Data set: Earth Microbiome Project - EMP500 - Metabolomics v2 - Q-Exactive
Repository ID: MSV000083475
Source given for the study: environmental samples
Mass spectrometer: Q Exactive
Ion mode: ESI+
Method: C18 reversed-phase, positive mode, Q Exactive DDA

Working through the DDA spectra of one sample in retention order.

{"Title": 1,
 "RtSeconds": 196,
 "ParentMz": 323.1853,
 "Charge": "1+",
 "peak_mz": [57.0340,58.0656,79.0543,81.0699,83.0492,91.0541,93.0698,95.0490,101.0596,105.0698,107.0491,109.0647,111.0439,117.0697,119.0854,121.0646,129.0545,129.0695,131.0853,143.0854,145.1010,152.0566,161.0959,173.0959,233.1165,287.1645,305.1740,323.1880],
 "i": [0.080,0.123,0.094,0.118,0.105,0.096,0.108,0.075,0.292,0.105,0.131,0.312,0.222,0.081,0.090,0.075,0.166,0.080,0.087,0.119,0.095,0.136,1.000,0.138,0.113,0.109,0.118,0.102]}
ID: Composition C18H27O5+; not identified further. This ion alone may not settle the call. (p = 0.91)

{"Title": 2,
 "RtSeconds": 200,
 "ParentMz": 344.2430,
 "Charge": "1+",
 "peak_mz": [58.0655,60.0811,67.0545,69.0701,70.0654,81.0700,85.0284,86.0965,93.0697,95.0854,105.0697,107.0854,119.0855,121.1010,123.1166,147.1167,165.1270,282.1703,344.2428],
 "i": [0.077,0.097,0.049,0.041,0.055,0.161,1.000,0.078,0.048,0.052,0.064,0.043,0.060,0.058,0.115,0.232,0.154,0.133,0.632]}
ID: CAR 11:1;O, C18H33NO5, [M+H]+; acylcarnitine by its class-specific fragments.

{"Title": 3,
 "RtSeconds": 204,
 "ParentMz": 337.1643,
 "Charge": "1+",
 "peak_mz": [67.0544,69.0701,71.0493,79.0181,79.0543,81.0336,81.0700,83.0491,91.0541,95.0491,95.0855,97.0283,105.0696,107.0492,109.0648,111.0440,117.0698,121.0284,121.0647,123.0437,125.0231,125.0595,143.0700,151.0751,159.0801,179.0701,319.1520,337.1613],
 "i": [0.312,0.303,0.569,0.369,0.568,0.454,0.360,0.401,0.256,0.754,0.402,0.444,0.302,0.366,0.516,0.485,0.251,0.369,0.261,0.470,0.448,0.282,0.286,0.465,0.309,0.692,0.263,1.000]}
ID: Unknown.

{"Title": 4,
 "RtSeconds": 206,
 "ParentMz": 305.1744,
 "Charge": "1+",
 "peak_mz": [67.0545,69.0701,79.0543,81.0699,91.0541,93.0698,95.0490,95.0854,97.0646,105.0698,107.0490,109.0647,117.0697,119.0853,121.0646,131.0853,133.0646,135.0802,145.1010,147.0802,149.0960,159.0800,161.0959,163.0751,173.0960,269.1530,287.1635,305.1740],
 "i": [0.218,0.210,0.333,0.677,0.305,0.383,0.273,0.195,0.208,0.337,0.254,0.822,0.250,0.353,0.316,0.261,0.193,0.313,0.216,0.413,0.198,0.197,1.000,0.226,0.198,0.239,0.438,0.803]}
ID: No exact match. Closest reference: 4-Androsten-11beta-ol-3,17-dione, CC12CC(O)C3C(CC=C4CC(=O)CCC43C)C1CCC2=O ([M+H]+ 303.1955), shifted by +1.9793 (+O -CH2). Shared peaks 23, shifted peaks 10. That gives C18H24O4 ([M+H]+). The formula is firmer than the structure.

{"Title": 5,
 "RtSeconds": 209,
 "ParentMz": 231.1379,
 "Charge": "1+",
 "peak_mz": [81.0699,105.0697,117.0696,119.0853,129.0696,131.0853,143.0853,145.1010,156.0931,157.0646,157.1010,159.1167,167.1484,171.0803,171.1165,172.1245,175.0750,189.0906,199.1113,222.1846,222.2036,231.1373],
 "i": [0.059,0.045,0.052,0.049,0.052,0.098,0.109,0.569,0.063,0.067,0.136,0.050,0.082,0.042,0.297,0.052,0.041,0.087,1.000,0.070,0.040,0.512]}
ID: Composition C15H19O2+; not identified further. (p = 1.00)

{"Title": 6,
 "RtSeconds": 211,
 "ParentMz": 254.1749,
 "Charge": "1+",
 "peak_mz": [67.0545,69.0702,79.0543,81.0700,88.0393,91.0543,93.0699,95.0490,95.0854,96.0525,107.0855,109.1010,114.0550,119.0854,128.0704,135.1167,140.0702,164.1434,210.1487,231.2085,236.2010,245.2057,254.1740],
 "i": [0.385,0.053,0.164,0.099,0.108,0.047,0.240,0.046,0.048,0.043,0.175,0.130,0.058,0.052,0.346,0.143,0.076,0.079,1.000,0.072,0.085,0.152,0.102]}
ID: Composition C14H24NO3+; not identified further. (p = 0.98)

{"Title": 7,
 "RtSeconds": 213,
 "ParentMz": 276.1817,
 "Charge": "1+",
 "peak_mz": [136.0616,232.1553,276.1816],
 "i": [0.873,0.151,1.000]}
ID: Tentative composition C14H22N5O+. (p = 0.63).
Structure candidates for C14H21N5O [M+H]+, most likely first: 0.17 3-(6-aminopurin-9-yl)non-5-en-2-ol, CCCC=CCC(C(C)O)n1cnc2c(N)ncnc21 | 0.83 not listed

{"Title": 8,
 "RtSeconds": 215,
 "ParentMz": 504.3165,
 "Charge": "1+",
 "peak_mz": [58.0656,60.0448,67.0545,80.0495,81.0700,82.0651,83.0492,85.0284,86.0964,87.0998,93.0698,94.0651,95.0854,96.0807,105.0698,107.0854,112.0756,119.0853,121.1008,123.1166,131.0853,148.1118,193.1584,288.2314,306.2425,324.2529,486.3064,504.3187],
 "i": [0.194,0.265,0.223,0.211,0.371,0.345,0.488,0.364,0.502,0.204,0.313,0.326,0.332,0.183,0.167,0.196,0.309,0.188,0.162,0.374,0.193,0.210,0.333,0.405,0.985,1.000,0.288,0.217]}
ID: Ion C25H46NO9+, likely [M+H]+ of C25H45NO9; structure open. (p = 0.89)

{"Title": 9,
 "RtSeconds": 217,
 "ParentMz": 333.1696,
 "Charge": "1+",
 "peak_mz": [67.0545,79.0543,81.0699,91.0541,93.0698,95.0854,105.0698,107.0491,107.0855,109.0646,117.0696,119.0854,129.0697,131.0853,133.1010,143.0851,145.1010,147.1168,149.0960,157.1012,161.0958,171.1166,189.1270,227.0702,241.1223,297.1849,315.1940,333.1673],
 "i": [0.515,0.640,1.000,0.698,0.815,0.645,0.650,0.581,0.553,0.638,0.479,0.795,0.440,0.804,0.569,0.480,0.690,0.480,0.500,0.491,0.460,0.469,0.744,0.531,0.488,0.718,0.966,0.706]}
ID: Composition C19H25O5+; not identified further. This ion alone may not settle the call. (p = 0.97)

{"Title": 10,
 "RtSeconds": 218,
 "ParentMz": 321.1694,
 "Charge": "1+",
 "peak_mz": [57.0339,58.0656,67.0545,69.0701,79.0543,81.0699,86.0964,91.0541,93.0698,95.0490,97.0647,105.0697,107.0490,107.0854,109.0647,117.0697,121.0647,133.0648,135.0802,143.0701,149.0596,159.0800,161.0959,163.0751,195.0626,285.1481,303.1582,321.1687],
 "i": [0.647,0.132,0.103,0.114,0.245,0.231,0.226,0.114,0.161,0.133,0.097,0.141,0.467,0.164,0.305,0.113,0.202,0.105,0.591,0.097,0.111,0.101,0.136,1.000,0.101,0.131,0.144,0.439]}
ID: C18H25O5+ fits the precursor and fragments; [M+H]+ of C18H24O5. Structure not assigned.

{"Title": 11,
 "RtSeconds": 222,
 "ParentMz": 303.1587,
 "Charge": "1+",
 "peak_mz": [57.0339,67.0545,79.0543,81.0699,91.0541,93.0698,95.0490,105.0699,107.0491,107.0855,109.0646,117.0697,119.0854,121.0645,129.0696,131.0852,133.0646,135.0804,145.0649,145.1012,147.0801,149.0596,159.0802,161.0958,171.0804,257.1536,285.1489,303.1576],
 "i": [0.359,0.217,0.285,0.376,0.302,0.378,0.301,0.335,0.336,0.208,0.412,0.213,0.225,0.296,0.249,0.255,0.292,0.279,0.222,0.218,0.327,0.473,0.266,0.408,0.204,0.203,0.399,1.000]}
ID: Composition C18H23O4+; not identified further. (p = 1.00)

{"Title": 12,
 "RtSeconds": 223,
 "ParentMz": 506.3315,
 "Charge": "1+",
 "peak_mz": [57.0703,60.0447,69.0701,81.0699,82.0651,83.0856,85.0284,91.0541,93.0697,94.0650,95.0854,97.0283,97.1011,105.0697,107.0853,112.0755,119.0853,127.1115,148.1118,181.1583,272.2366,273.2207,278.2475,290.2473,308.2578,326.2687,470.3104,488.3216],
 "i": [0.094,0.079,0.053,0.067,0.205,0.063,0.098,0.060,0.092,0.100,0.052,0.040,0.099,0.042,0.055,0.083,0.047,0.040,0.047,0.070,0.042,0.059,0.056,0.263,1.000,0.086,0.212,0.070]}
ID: Ion C25H48NO9+, likely [M+H]+ of C25H47NO9; structure open. (p = 0.90)
